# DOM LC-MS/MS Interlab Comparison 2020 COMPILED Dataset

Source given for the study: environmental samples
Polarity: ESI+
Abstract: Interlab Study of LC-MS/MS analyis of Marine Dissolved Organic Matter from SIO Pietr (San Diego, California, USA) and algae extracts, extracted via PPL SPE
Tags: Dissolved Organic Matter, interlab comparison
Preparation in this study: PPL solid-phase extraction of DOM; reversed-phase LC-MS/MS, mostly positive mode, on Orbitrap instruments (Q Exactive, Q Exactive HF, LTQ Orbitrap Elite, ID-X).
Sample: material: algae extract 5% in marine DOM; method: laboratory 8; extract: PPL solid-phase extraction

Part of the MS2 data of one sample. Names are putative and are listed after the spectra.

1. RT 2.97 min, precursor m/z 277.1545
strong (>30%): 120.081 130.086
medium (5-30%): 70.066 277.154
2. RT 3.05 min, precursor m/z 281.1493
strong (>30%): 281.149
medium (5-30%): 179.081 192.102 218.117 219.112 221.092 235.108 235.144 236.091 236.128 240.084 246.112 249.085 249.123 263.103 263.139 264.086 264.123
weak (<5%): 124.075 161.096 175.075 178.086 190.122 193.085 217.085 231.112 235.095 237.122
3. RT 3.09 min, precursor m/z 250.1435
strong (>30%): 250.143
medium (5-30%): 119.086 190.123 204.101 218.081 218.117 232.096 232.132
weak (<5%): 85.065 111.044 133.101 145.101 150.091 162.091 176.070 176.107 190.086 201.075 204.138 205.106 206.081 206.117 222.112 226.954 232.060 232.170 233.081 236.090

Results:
1 (277.1545): C15H21N2O3+; most likely C15H20N2O3 as [M+H]+. No structure assigned.
Structure candidates for C15H20N2O3 [M+H]+, most likely first: 0.14 COC(=O)C1CCCN1C(=O)C(N)Cc1ccccc1 (in silico) | 0.86 not listed
Annotated peaks: m/z 277.154 C15H21N2O3+ (precursor) | m/z 130.086 C6H12NO2+ | m/z 120.081 C8H10N+ | m/z 70.066 C4H8N+
2 (281.1493): The ion is C14H21N2O4+.
Annotated peaks: m/z 281.149 C14H21N2O4+ (precursor) | m/z 264.123 C14H18NO4+ loss of NH3 | m/z 263.139 C14H19N2O3+ loss of H2O | m/z 246.112 C14H16NO3+ loss of H2O + NH3 | m/z 236.128 C13H18NO3+ loss of CH3NO | m/z 235.144 C13H19N2O2+ loss of CH2O2 | m/z 235.108 C12H15N2O3+ loss of C2H6O | m/z 231.112 C13H15N2O2+ loss of CH6O2 | m/z 221.092 C11H13N2O3+ loss of C3H8O | m/z 219.112 C12H15N2O2+ loss of C2H6O2 | m/z 218.117 C13H16NO2+ loss of CH5NO2 | m/z 193.085 C11H13O3+ loss of C3H8N2O | m/z 192.102 C11H14NO2+ loss of C3H7NO2 | m/z 190.122 C12H16NO+ loss of C2H5NO3 | m/z 179.081 C9H11N2O2+ | m/z 178.086 C10H12NO2+ | m/z 175.075 C11H11O2+ | m/z 161.096 C11H13O+ | m/z 124.075 C7H10NO+
3 (250.1435): The ion is C14H20NO3+.
Annotated peaks: m/z 250.143 C14H20NO3+ (precursor) | m/z 222.112 C12H16NO3+ loss of C2H4 | m/z 218.117 C13H16NO2+ loss of CH4O | m/z 206.117 C12H16NO2+ loss of C2H4O | m/z 206.081 C11H12NO3+ loss of C3H8 | m/z 204.138 C13H18NO+ loss of CH2O2 | m/z 190.123 C12H16NO+ loss of C2H4O2 | m/z 190.086 C11H12NO2+ loss of C3H8O | m/z 176.107 C11H14NO+ loss of C3H6O2 | m/z 176.070 C10H10NO2+ loss of C4H10O | m/z 162.091 C10H12NO+ loss of C4H8O2 | m/z 150.091 C9H12NO+ | m/z 145.101 C11H13+ | m/z 133.101 C10H13+ | m/z 119.086 C9H11+ | m/z 111.044 C6H7O2+ | m/z 85.065 C5H9O+
